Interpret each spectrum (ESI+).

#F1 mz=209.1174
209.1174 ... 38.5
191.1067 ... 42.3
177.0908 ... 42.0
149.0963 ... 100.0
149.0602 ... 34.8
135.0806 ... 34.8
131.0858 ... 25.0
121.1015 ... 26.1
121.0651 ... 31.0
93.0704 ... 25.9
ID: Composition C12H17O3+; not identified further. tR 307 s.
Peak formulas, by exact mass: 93.0704 = C7H9+; 121.0651 = C8H9O+ (C4H8O2 lost); 121.1015 = C9H13+ (C3H4O3 lost); 131.0858 = C10H11+ (C2H6O3 lost); 135.0806 = C9H11O+ (C3H6O2 lost); 149.0602 = C9H9O2+ (C3H8O lost); 149.0963 = C10H13O+ (C2H4O2 lost); 177.0908 = C11H13O2+ (CH4O lost); 191.1067 = C12H15O2+ (H2O lost); 209.1174 = C12H17O3+ precursor

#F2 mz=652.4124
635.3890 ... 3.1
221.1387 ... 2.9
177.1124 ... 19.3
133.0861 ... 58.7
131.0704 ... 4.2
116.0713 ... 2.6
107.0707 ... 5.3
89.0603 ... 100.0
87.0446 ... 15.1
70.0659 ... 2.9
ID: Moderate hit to HO-PEG14-OH, OCCOCCOCCOCCOCCOCCOCCOCCOCCOCCOCCOCCOCCOCCO; C28H58O15 as [M+NH4]+. The formula is firmer than the structure. tR 289 s.
Peak formulas, by exact mass: 87.0446 = C4H7O2+; 89.0603 = C4H9O2+; 131.0704 = C6H11O3+; 133.0861 = C6H13O3+; 177.1124 = C8H17O4+; 221.1387 = C10H21O5+

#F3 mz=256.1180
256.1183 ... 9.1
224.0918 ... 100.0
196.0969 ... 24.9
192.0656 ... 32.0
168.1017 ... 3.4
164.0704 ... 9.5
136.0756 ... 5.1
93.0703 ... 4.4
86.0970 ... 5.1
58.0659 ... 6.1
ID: Ion C12H18NO5+, likely [M+H]+ of C12H17NO5; structure open. tR 285 s.
Chance of each structure for C12H17NO5 [M+H]+: COC(=O)CCC1(C)C=C(CC(=O)OC)NC1=O (8%); COC(=O)C=C1CNC(=O)C1(C)CCC(=O)OC (6%); COC(=O)CCC1C(=O)NC2(C)OC(=O)CC12C (4%); none of these (82%)
Peak formulas, by exact mass: 58.0659 = C3H8N+; 86.0970 = C5H12N+; 93.0703 = C7H9+; 136.0756 = C8H10NO+; 164.0704 = C9H10NO2+ (C3H8O3 lost); 192.0656 = C10H10NO3+ (C2H8O2 lost); 196.0969 = C10H14NO3+ (C2H4O2 lost); 224.0918 = C11H14NO4+ (CH4O lost); 256.1183 = C12H18NO5+ precursor

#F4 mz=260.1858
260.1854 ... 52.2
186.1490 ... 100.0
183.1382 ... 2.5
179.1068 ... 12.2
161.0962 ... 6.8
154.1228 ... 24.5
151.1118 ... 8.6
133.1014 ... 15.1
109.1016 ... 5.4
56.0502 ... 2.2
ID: Composition C13H26NO4+; not identified further. tR 318 s.
Peak formulas, by exact mass: 109.1016 = C8H13+; 133.1014 = C10H13+; 151.1118 = C10H15O+; 154.1228 = C9H16NO+; 161.0962 = C11H13O+ (C2H13NO3 lost); 179.1068 = C11H15O2+ (C2H11NO2 lost); 186.1490 = C10H20NO2+ (C3H6O2 lost); 260.1854 = C13H26NO4+ precursor

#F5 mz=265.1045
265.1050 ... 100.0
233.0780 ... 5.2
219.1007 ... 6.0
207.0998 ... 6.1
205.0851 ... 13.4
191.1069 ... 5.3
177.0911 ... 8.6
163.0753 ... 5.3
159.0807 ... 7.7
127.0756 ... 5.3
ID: Composition C12H18NaO5+; not identified further. This ion alone may not settle the call. tR 312 s.
Peak formulas, by exact mass: 127.0756 = C7H11O2+; 159.0807 = C11H11O+; 163.0753 = C10H11O2+; 177.0911 = C11H13O2+ (CH5NaO3 lost); 191.1069 = C12H15O2+ (H3NaO3 lost); 205.0851 = C10H14NaO3+ (C2H4O2 lost); 207.0998 = C10H16NaO3+ (C2H2O2 lost); 219.1007 = C11H16NaO3+ (CH2O2 lost); 265.1050 = C12H18NaO5+ precursor

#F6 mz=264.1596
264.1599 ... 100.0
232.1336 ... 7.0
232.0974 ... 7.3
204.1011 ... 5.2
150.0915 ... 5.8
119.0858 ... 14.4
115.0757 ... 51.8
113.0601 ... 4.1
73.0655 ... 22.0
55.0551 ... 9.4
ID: Composition C15H22NO3+; not identified further. tR 303 s.
Peak formulas, by exact mass: 55.0551 = C4H7+; 73.0655 = C4H9O+; 113.0601 = C6H9O2+; 115.0757 = C6H11O2+; 119.0858 = C9H11+; 150.0915 = C9H12NO+; 232.1336 = C14H18NO2+ (CH4O lost); 264.1599 = C15H22NO3+ precursor

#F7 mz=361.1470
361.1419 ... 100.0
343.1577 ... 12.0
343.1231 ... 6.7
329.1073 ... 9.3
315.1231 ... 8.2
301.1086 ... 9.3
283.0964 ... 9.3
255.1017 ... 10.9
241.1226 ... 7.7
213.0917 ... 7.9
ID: No confident match or formula. tR 290 s.

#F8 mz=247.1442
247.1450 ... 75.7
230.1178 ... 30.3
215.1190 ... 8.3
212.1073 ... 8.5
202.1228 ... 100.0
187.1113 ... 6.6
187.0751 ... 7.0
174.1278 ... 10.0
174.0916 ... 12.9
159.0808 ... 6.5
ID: Composition C14H19N2O2+; not identified further. tR 302 s.
Peak formulas, by exact mass: 159.0808 = C11H11O+ (C3H8N2O lost); 174.0916 = C11H12NO+ (C3H7NO lost); 174.1278 = C12H16N+ (C2H3NO2 lost); 187.0751 = C12H11O2+ (C2H8N2 lost); 187.1113 = C13H15O+ (CH4N2O lost); 202.1228 = C13H16NO+ (CH3NO lost); 212.1073 = C14H14NO+ (H2O + NH3 lost); 215.1190 = C13H15N2O+ (CH4O lost); 230.1178 = C14H16NO2+ (NH3 lost); 247.1450 = C14H19N2O2+ precursor

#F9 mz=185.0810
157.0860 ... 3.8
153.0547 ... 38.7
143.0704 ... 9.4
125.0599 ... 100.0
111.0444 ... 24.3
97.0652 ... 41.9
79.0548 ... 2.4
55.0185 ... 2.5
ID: Composition C9H13O4+; not identified further. tR 319 s.
Peak formulas, by exact mass: 97.0652 = C6H9O+ (C3H4O3 lost); 111.0444 = C6H7O2+ (C3H6O2 lost); 125.0599 = C7H9O2+ (C2H4O2 lost); 143.0704 = C7H11O3+ (C2H2O lost); 153.0547 = C8H9O3+ (CH4O lost)

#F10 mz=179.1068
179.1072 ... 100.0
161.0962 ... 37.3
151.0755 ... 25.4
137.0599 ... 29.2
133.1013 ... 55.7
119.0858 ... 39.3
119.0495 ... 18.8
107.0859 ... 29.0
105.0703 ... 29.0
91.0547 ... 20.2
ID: Composition C11H15O2+; not identified further. tR 304 s.
Peak formulas, by exact mass: 91.0547 = C7H7+ (C4H8O2 lost); 105.0703 = C8H9+ (C3H6O2 lost); 107.0859 = C8H11+ (C3H4O2 lost); 119.0495 = C8H7O+ (C3H8O lost); 119.0858 = C9H11+ (C2H4O2 lost); 133.1013 = C10H13+ (CH2O2 lost); 137.0599 = C8H9O2+ (C3H6 lost); 151.0755 = C9H11O2+ (C2H4 lost); 161.0962 = C11H13O+ (H2O lost); 179.1072 = C11H15O2+ precursor

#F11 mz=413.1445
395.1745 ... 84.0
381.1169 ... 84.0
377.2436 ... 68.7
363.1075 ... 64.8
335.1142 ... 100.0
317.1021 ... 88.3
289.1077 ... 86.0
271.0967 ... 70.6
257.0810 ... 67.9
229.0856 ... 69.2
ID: Composition C19H25O10+; not identified further. tR 289 s.
Peak formulas, by exact mass: 229.0856 = C14H13O3+; 271.0967 = C16H15O4+; 289.1077 = C16H17O5+; 317.1021 = C17H17O6+ (C2H8O4 lost); 335.1142 = C17H19O7+ (C2H6O3 lost); 363.1075 = C18H19O8+ (CH6O2 lost)

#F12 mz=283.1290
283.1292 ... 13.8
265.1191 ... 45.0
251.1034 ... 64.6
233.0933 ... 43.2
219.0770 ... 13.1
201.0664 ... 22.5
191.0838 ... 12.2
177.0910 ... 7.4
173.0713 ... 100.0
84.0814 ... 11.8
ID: Ion C13H19N2O5+, likely [M+H]+ of C13H18N2O5; structure open. tR 304 s.
Peak formulas, by exact mass: 84.0814 = C5H10N+; 173.0713 = C10H9N2O+; 177.0910 = C11H13O2+; 201.0664 = C11H9N2O2+ (C2H10O3 lost); 219.0770 = C11H11N2O3+ (C2H8O2 lost); 233.0933 = C12H13N2O3+ (CH6O2 lost); 251.1034 = C12H15N2O4+ (CH4O lost); 265.1191 = C13H17N2O4+ (H2O lost); 283.1292 = C13H19N2O5+ precursor

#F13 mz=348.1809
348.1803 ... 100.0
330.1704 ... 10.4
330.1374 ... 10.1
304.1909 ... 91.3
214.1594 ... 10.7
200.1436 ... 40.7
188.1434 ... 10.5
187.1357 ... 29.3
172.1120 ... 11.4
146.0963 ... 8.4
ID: Tentative composition C19H26NO5+. tR 291 s.
Peak formulas, by exact mass: 146.0963 = C10H12N+; 172.1120 = C12H14N+; 187.1357 = C13H17N+•; 188.1434 = C13H18N+; 200.1436 = C14H18N+; 214.1594 = C15H20N+; 304.1909 = C18H26NO3+ (CO2 lost); 330.1704 = C19H24NO4+ (H2O lost); 348.1803 = C19H26NO5+ precursor

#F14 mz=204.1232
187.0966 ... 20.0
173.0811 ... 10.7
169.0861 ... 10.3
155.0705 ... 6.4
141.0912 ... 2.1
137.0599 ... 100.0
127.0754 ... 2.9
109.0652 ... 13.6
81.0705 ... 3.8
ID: Composition C9H18NO4+; not identified further. tR 281 s.
Peak formulas, by exact mass: 109.0652 = C7H9O+ (C2H9NO3 lost); 137.0599 = C8H9O2+ (CH9NO2 lost); 155.0705 = C8H11O3+ (CH7NO lost); 169.0861 = C9H13O3+ (H2O + NH3 lost); 173.0811 = C8H13O4+ (CH5N lost); 187.0966 = C9H15O4+ (NH3 lost)

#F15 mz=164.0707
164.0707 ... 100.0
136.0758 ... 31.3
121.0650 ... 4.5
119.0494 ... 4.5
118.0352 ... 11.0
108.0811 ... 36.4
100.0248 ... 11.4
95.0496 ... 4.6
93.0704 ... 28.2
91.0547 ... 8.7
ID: Composition C9H10NO2+; not identified further. May be an in-source fragment. tR 280 s.
Peak formulas, by exact mass: 91.0547 = C7H7+ (C2H3NO2 lost); 93.0704 = C7H9+ (C2HNO2 lost); 95.0496 = C6H7O+ (C3H3NO lost); 108.0811 = C7H10N+ (C2O2 lost); 119.0494 = C8H7O+ (CH3NO lost); 121.0650 = C8H9O+ (HNCO lost); 136.0758 = C8H10NO+ (CO lost); 164.0707 = C9H10NO2+ precursor

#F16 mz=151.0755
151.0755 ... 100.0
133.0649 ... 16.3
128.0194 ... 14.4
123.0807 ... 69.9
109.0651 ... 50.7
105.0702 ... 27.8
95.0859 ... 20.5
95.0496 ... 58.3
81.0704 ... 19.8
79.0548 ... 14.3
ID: Composition C9H11O2+; not identified further. tR 281 s.
Peak formulas, by exact mass: 79.0548 = C6H7+ (C3H4O2 lost); 81.0704 = C6H9+ (C3H2O2 lost); 95.0496 = C6H7O+ (C3H4O lost); 95.0859 = C7H11+ (C2O2 lost); 105.0702 = C8H9+ (CH2O2 lost); 109.0651 = C7H9O+ (C2H2O lost); 123.0807 = C8H11O+ (CO lost); 133.0649 = C9H9O+ (H2O lost); 151.0755 = C9H11O2+ precursor

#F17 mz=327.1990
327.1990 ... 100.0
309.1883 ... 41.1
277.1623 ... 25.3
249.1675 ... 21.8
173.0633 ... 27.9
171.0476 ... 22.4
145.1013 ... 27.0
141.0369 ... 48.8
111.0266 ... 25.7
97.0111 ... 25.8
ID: Composition C18H31O3S+; not identified further. tR 322 s.
Peak formulas, by exact mass: 97.0111 = C5H5S+; 111.0266 = C6H7S+; 141.0369 = C7H9OS+; 145.1013 = C11H13+; 171.0476 = C8H11O2S+; 173.0633 = C8H13O2S+; 249.1675 = C16H25S+ (C2H6O3 lost); 277.1623 = C17H25OS+ (CH6O2 lost); 309.1883 = C18H29O2S+ (H2O lost); 327.1990 = C18H31O3S+ precursor

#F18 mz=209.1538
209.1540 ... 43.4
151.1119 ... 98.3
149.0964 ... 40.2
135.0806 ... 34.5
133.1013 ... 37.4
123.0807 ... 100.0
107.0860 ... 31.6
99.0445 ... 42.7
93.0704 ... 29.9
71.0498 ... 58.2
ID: Composition C13H21O2+; not identified further. tR 294 s.
Peak formulas, by exact mass: 71.0498 = C4H7O+; 93.0704 = C7H9+; 99.0445 = C5H7O2+; 107.0860 = C8H11+; 123.0807 = C8H11O+ (C5H10O lost); 133.1013 = C10H13+ (C3H8O2 lost); 135.0806 = C9H11O+ (C4H10O lost); 149.0964 = C10H13O+ (C3H8O lost); 151.1119 = C10H15O+ (C3H6O lost); 209.1540 = C13H21O2+ precursor

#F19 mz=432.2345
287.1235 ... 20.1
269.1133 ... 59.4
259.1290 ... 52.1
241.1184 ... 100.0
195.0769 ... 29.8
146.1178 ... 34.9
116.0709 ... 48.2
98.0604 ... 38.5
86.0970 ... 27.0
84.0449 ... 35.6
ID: Ion C19H34N3O8+, likely [M+H]+ of C19H33N3O8; structure open. Likely class: Polypeptides. tR 320 s.
Peak formulas, by exact mass: 84.0449 = C4H6NO+; 86.0970 = C5H12N+; 98.0604 = C5H8NO+; 116.0709 = C5H10NO2+; 146.1178 = C7H16NO2+; 195.0769 = C9H11N2O3+; 241.1184 = C11H17N2O4+; 259.1290 = C11H19N2O5+; 269.1133 = C12H17N2O5+

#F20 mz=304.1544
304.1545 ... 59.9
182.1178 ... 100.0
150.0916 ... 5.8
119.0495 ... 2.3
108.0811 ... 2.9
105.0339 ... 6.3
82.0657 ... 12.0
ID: [M+H]+, C17H21NO4, C1C(OC(=O)c2ccccc2)C(C(=O)OC)C2CCC1N2C, Cocaine [level 2] No standard was run, so an isomer is possible. tR 302 s.
Peak formulas, by exact mass: 82.0657 = C5H8N+; 105.0339 = C7H5O+ benzoyl; 108.0811 = C7H10N+; 119.0495 = C8H7O+; 150.0916 = C9H12NO+; 182.1178 = C10H16NO2+ (*C1CC2CCC(C1C(=O)OC)N2C); 304.1545 = C17H22NO4+ precursor

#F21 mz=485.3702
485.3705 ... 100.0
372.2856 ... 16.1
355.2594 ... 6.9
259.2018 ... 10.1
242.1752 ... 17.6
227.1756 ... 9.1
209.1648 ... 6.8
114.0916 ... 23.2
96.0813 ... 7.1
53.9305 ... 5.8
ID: Ion C25H49N4O5+, likely [M+H]+ of C25H48N4O5; structure open. tR 288 s.
Chance of each structure for C25H48N4O5 [M+H]+: COC(=O)CCCCCNC(=O)CCCCCNC(=O)CCCCCNC(=O)CCCCCN (in silico) (21%); none of these (79%)
Peak formulas, by exact mass: 96.0813 = C6H10N+; 114.0916 = C6H12NO+; 209.1648 = C12H21N2O+; 227.1756 = C12H23N2O2+; 242.1752 = C13H24NO3+; 259.2018 = C13H27N2O3+; 355.2594 = C19H35N2O4+; 485.3705 = C25H49N4O5+ precursor

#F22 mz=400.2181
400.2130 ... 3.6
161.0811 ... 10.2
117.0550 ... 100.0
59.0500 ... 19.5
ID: Ion C16H34NO10+, likely [M+NH4]+ of C16H30O10; structure open. tR 304 s.
Chance of each structure for C16H30O10 [M+NH4]+: COC(=O)COCCOCCOCCOCCOCCOCC(=O)OC (47%); O=C(O)CCOCCOCCOCCOCCOCCOCCC(=O)O (4%); none of these (49%)
Peak formulas, by exact mass: 59.0500 = C3H7O+; 117.0550 = C5H9O3+; 161.0811 = C7H13O4+

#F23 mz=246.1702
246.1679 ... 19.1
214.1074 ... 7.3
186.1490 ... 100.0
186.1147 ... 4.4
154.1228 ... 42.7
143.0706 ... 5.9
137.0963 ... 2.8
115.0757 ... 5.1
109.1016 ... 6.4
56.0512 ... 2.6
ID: Composition C12H24NO4+; not identified further. Likely class: Carboxylic acids and derivatives. tR 300 s.
Peak formulas, by exact mass: 109.1016 = C8H13+; 115.0757 = C6H11O2+; 143.0706 = C7H11O3+; 154.1228 = C9H16NO+ (C3H8O3 lost); 186.1490 = C10H20NO2+ (C2H4O2 lost); 246.1679 = C12H24NO4+ precursor

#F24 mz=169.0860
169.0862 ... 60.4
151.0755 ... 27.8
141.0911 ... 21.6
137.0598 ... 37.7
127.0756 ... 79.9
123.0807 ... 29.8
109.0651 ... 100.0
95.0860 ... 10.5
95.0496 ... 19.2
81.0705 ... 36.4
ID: Composition C9H13O3+; not identified further. tR 287 s.
Peak formulas, by exact mass: 81.0705 = C6H9+ (C3H4O3 lost); 95.0496 = C6H7O+ (C3H6O2 lost); 95.0860 = C7H11+ (C2H2O3 lost); 109.0651 = C7H9O+ (C2H4O2 lost); 123.0807 = C8H11O+ (CH2O2 lost); 127.0756 = C7H11O2+ (C2H2O lost); 137.0598 = C8H9O2+ (CH4O lost); 141.0911 = C8H13O2+ (CO lost); 151.0755 = C9H11O2+ (H2O lost); 169.0862 = C9H13O3+ precursor

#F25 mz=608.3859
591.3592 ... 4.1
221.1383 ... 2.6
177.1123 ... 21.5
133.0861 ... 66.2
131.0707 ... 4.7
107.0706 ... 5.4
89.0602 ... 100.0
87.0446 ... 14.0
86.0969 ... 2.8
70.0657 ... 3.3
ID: Tentative: HO-PEG13-OH (C26H54O14, [M+NH4]+), OCCOCCOCCOCCOCCOCCOCCOCCOCCOCCOCCOCCOCCO, or a close isomer. tR 281 s.
Peak formulas, by exact mass: 87.0446 = C4H7O2+; 89.0602 = C4H9O2+; 133.0861 = C6H13O3+; 177.1123 = C8H17O4+; 221.1383 = C10H21O5+

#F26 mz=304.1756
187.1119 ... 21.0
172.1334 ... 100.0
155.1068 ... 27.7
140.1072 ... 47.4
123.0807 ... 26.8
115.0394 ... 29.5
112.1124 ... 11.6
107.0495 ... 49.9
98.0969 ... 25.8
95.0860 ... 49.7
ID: Composition C14H26NO6+; not identified further. tR 289 s.
Peak formulas, by exact mass: 95.0860 = C7H11+; 98.0969 = C6H12N+; 107.0495 = C7H7O+; 112.1124 = C7H14N+; 115.0394 = C5H7O3+; 123.0807 = C8H11O+; 140.1072 = C8H14NO+; 155.1068 = C9H15O2+; 172.1334 = C9H18NO2+; 187.1119 = C13H15O+

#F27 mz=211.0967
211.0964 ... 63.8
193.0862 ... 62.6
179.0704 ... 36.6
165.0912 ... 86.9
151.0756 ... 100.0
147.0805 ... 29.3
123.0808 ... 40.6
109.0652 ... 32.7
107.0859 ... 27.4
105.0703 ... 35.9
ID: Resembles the [M+H]+ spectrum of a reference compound (CC(C(=O)O)=C1CCC2(C)CCC(=O)C(C)C2C1=O, m/z 265.1434); the precursor differs by -C4H6. 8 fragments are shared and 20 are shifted. Formula C11H14O4, [M+H]+. The link is tentative. tR 313 s.
Peak formulas, by exact mass: 105.0703 = C8H9+; 107.0859 = C8H11+; 109.0652 = C7H9O+; 123.0808 = C8H11O+ (C3H4O3 lost); 147.0805 = C10H11O+ (CH2O2 + H2O lost); 151.0756 = C9H11O2+ (C2H4O2 lost); 165.0912 = C10H13O2+ (CH2O2 lost); 193.0862 = C11H13O3+ (H2O lost); 211.0964 = C11H15O4+ precursor

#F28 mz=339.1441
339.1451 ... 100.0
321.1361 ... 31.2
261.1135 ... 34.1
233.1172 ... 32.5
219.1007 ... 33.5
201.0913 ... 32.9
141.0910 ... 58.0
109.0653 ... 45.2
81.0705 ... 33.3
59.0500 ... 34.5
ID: Composition C17H23O7+; not identified further. tR 309 s.
Chance of each structure for C17H22O7 [M+H]+: CC(=O)OC1(C)CCC2(O)C(OC(=O)C2(C)O)C2=C(C)C(=O)CC21 (14%); none of these (86%)
Peak formulas, by exact mass: 59.0500 = C3H7O+; 81.0705 = C6H9+; 109.0653 = C7H9O+; 141.0910 = C8H13O2+; 201.0913 = C13H13O2+; 233.1172 = C14H17O3+; 261.1135 = C15H17O4+ (C2H6O3 lost); 339.1451 = C17H23O7+ precursor

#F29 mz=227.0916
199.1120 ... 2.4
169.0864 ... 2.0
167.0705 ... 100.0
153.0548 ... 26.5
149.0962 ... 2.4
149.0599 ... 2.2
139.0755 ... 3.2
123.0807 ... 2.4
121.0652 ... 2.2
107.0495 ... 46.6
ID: Ion C11H15O5+, likely [M+H]+ of C11H14O5; structure open. tR 313 s.
Peak formulas, by exact mass: 107.0495 = C7H7O+; 153.0548 = C8H9O3+ (C3H6O2 lost); 167.0705 = C9H11O3+ (C2H4O2 lost)

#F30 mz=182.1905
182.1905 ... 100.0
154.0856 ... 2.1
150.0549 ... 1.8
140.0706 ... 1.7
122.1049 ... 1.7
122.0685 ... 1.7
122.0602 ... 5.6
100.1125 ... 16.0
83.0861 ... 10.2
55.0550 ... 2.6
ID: Composition C12H24N+; not identified further. tR 286 s.
Peak formulas, by exact mass: 55.0550 = C4H7+; 83.0861 = C6H11+ (C6H13N lost); 100.1125 = C6H14N+ (C6H10 lost); 182.1905 = C12H24N+ precursor

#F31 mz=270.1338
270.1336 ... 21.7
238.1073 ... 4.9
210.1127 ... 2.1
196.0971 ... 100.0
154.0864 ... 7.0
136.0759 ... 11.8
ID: Composition C13H20NO5+; not identified further. tR 316 s.
Peak formulas, by exact mass: 136.0759 = C8H10NO+; 154.0864 = C8H12NO2+; 196.0971 = C10H14NO3+ (C3H6O2 lost); 238.1073 = C12H16NO4+ (CH4O lost); 270.1336 = C13H20NO5+ precursor

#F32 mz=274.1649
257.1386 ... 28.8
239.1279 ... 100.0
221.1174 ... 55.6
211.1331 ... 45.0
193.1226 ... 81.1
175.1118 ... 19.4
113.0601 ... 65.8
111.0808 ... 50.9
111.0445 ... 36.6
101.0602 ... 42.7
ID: Composition C13H24NO5+; not identified further. tR 302 s.
Peak formulas, by exact mass: 101.0602 = C5H9O2+; 111.0445 = C6H7O2+; 111.0808 = C7H11O+; 113.0601 = C6H9O2+; 175.1118 = C12H15O+ (CH9NO4 lost); 193.1226 = C12H17O2+ (CH7NO3 lost); 211.1331 = C12H19O3+ (CH5NO2 lost); 221.1174 = C13H17O3+ (2 H2O + NH3 lost); 239.1279 = C13H19O4+ (H2O + NH3 lost); 257.1386 = C13H21O5+ (NH3 lost)

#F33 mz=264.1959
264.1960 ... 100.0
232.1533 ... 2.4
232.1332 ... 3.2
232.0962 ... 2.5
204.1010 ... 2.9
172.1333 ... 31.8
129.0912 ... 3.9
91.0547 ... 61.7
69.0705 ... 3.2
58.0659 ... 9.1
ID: Ion C16H26NO2+, likely [M]+ of C16H26NO2; structure open. tR 289 s.
Chance of each structure: COC(=O)CCCCC[N+](C)(C)Cc1ccccc1 as [M]+ (in silico) (21%); methyl 6-[benzyl(ethyl)amino]hexanoate, CCN(CCCCCC(=O)OC)Cc1ccccc1 as [M+H]+ (9%); none of these (70%)
Peak formulas, by exact mass: 58.0659 = C3H8N+; 69.0705 = C5H9+; 91.0547 = C7H7+; 129.0912 = C7H13O2+; 172.1333 = C9H18NO2+ (C7H8 lost); 264.1960 = C16H26NO2+ precursor

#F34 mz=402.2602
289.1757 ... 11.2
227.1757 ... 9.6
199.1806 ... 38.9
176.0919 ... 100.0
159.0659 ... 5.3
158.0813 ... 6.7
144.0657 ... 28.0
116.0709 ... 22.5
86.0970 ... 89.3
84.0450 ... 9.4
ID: Ion C19H36N3O6+, likely [M+H]+ of C19H35N3O6; structure open. tR 307 s.
Peak formulas, by exact mass: 84.0450 = C4H6NO+; 86.0970 = C5H12N+; 116.0709 = C5H10NO2+; 144.0657 = C6H10NO3+; 158.0813 = C7H12NO3+; 159.0659 = C7H11O4+; 176.0919 = C7H14NO4+; 199.1806 = C11H23N2O+; 227.1757 = C12H23N2O2+

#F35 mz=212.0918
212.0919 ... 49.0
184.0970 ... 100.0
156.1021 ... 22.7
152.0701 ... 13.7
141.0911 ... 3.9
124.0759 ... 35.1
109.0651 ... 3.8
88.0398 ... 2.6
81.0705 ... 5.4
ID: Composition C10H14NO4+; not identified further. tR 287 s.
Peak formulas, by exact mass: 81.0705 = C6H9+; 124.0759 = C7H10NO+ (C3H4O3 lost); 152.0701 = C8H10NO2+ (C2H4O2 lost); 156.1021 = C8H14NO2+ (C2O2 lost); 184.0970 = C9H14NO3+ (CO lost); 212.0919 = C10H14NO4+ precursor

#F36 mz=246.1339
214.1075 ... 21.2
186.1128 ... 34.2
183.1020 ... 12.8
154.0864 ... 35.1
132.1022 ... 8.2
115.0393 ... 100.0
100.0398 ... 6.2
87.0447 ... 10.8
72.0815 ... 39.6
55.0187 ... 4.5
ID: Ion C11H20NO5+, likely [M+H]+ of C11H19NO5; structure open. tR 310 s.
Peak formulas, by exact mass: 55.0187 = C3H3O+; 72.0815 = C4H10N+; 87.0447 = C4H7O2+; 100.0398 = C4H6NO2+; 115.0393 = C5H7O3+; 132.1022 = C6H14NO2+; 154.0864 = C8H12NO2+ (C3H8O3 lost); 183.1020 = C10H15O3+ (CH5NO2 lost); 186.1128 = C9H16NO3+ (C2H4O2 lost); 214.1075 = C10H16NO4+ (CH4O lost)

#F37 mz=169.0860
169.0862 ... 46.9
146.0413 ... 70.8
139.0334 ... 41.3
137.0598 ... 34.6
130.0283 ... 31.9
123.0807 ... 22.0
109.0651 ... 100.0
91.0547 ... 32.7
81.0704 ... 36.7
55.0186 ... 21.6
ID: Composition C9H13O3+; not identified further. tR 319 s.
Peak formulas, by exact mass: 55.0186 = C3H3O+; 81.0704 = C6H9+ (C3H4O3 lost); 91.0547 = C7H7+ (C2H6O3 lost); 109.0651 = C7H9O+ (C2H4O2 lost); 123.0807 = C8H11O+ (CH2O2 lost); 137.0598 = C8H9O2+ (CH4O lost); 169.0862 = C9H13O3+ precursor

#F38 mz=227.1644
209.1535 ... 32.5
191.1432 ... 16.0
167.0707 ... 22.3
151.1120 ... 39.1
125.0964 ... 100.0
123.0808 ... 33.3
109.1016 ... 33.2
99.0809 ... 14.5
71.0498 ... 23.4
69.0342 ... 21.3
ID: Composition C13H23O3+; not identified further. tR 294 s.
Peak formulas, by exact mass: 69.0342 = C4H5O+; 71.0498 = C4H7O+; 99.0809 = C6H11O+; 109.1016 = C8H13+; 123.0808 = C8H11O+; 125.0964 = C8H13O+; 151.1120 = C10H15O+ (C3H8O2 lost); 191.1432 = C13H19O+ (2 H2O lost); 209.1535 = C13H21O2+ (H2O lost)

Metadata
Source given for the study: dissolved organic matter
Instrument: Q Exactive Plus
Preparation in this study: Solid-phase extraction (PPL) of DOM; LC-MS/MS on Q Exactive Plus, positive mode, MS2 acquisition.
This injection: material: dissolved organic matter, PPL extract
Title: NIOZ data for DOM interlaboratory study
Keywords: NIOZ DOM interlaboratory study data
Repository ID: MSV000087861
